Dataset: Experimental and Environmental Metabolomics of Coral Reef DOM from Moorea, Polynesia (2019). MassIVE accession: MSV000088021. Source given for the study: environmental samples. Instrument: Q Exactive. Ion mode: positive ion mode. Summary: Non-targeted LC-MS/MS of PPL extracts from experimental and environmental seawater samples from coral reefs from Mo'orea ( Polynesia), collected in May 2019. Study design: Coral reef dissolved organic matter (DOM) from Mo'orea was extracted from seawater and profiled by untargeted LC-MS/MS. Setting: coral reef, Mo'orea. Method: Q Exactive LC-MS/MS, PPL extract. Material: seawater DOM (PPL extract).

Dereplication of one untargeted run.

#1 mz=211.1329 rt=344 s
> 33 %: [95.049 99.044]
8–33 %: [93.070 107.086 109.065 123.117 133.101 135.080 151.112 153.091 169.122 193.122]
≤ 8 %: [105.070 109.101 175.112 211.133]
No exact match. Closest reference: Dihydrojasmonic Acid, CCCCCC1C(=O)CCC1CC(=O)O ([M+H-H2O]+ 195.1380), shifted by +15.9949 (+O). Ion formula C12H19O3+. The link is tentative.
Assigned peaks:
- m/z 93.070 C7H9+ loss of C5H10O3
- m/z 95.049 C6H7O+ loss of C6H12O2
- m/z 99.044 C5H7O2+ loss of C7H12O
- m/z 105.070 C8H9+ loss of C4H10O3
- m/z 107.086 C8H11+ loss of C4H8O3
- m/z 109.065 C7H9O+ loss of C5H10O2
- m/z 109.101 C8H13+ loss of C4H6O3
- m/z 133.101 C10H13+ loss of C2H6O3
- m/z 135.080 C9H11O+ loss of C3H8O2
- m/z 151.112 C10H15O+ loss of C2H4O2
- m/z 153.091 C9H13O2+ loss of C3H6O
- m/z 169.122 C10H17O2+ loss of C2H2O
- m/z 175.112 C12H15O+ loss of 2 H2O
- m/z 193.122 C12H17O2+ loss of H2O
- m/z 211.133 C12H19O3+ (precursor)

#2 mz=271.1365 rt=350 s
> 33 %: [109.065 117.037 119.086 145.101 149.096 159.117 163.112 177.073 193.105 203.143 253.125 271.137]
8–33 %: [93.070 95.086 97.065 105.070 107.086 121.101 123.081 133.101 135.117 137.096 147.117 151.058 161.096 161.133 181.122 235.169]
Precursor ion composition C14H23O3S+; no structure assigned.
Assigned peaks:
- m/z 93.070 C7H9+ loss of C7H14O3S
- m/z 95.086 C7H11+ loss of C7H12O3S
- m/z 97.065 C6H9O+ loss of C8H14O2S
- m/z 105.070 C8H9+ loss of C6H14O3S
- m/z 107.086 C8H11+ loss of C6H12O3S
- m/z 109.065 C7H9O+ loss of C7H14O2S
- m/z 117.037 C5H9OS+ loss of C9H14O2
- m/z 119.086 C9H11+ loss of C5H12O3S
- m/z 133.101 C10H13+ loss of C4H10O3S
- m/z 135.117 C10H15+ loss of C4H8O3S
- m/z 137.096 C9H13O+ loss of C5H10O2S
- m/z 145.101 C11H13+ loss of C3H10O3S
- m/z 147.117 C11H15+ loss of C3H8O3S
- m/z 149.096 C10H13O+ loss of C4H10O2S
- m/z 151.058 C9H11S+ loss of C5H12O3
- m/z 159.117 C12H15+ loss of C2H8O3S
- m/z 161.096 C11H13O+ loss of C3H10O2S
- m/z 161.133 C12H17+ loss of C2H6O3S
- m/z 163.112 C11H15O+ loss of C3H8O2S
- m/z 177.073 C11H13S+ loss of C3H10O3
- m/z 181.122 C11H17O2+ loss of C3H6OS
- m/z 193.105 C12H17S+ loss of C2H6O3
- m/z 203.143 C14H19O+ loss of H4O2S
- m/z 253.125 C14H21O2S+ loss of H2O
- m/z 271.137 C14H23O3S+ (precursor)

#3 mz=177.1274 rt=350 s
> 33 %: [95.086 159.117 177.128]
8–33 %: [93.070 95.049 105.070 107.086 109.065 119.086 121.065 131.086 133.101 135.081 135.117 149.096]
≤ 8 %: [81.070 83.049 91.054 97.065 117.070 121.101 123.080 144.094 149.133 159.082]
Ion formula C12H17O+; adduct and structure open.
Assigned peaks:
- m/z 81.070 C6H9+ loss of C6H8O
- m/z 83.049 C5H7O+ loss of C7H10
- m/z 91.054 C7H7+ loss of C5H10O
- m/z 93.070 C7H9+ loss of C5H8O
- m/z 95.049 C6H7O+ loss of C6H10
- m/z 95.086 C7H11+ loss of C5H6O
- m/z 97.065 C6H9O+ loss of C6H8
- m/z 105.070 C8H9+ loss of C4H8O
- m/z 107.086 C8H11+ loss of C4H6O
- m/z 109.065 C7H9O+ loss of C5H8
- m/z 117.070 C9H9+ loss of C3H8O
- m/z 119.086 C9H11+ loss of C3H6O
- m/z 121.065 C8H9O+ loss of C4H8
- m/z 131.086 C10H11+ loss of C2H6O
- m/z 133.101 C10H13+ loss of C2H4O
- m/z 135.081 C9H11O+ loss of C3H6
- m/z 135.117 C10H15+ loss of C2H2O
- m/z 149.096 C10H13O+ loss of C2H4
- m/z 149.133 C11H17+ loss of CO
- m/z 159.117 C12H15+ loss of H2O
- m/z 177.128 C12H17O+ (precursor)

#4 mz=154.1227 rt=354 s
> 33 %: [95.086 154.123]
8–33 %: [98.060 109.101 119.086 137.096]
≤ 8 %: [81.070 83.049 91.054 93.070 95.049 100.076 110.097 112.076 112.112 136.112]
Ion formula C9H16NO+; adduct and structure open.
Assigned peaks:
- m/z 81.070 C6H9+ loss of C3H7NO
- m/z 83.049 C5H7O+ loss of C4H9N
- m/z 91.054 C7H7+ loss of C2H9NO
- m/z 93.070 C7H9+ loss of C2H7NO
- m/z 95.049 C6H7O+ loss of C3H9N
- m/z 95.086 C7H11+ loss of C2H5NO
- m/z 98.060 C5H8NO+ loss of C4H8
- m/z 100.076 C5H10NO+ loss of C4H6
- m/z 109.101 C8H13+ loss of CH3NO
- m/z 110.097 C7H12N+ loss of C2H4O
- m/z 112.076 C6H10NO+ loss of C3H6
- m/z 112.112 C7H14N+ loss of C2H2O
- m/z 119.086 C9H11+ loss of H2O + NH3
- m/z 136.112 C9H14N+ loss of H2O
- m/z 137.096 C9H13O+ loss of NH3
- m/z 154.123 C9H16NO+ (precursor)

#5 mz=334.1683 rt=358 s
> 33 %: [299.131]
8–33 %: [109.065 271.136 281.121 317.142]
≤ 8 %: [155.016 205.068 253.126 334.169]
C15H28NO5S+; most likely C15H24O5S as [M+NH4]+. No structure assigned.
Assigned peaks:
- m/z 109.065 C7H9O+
- m/z 155.016 C7H7O2S+ loss of C8H21NO3
- m/z 205.068 C12H13OS+ loss of C3H15NO4
- m/z 253.126 C14H21O2S+ loss of CH7NO3
- m/z 271.136 C14H23O3S+ loss of CH5NO2
- m/z 281.121 C15H21O3S+ loss of 2 H2O + NH3
- m/z 299.131 C15H23O4S+ loss of H2O + NH3
- m/z 317.142 C15H25O5S+ loss of NH3
- m/z 334.169 C15H28NO5S+ (precursor)
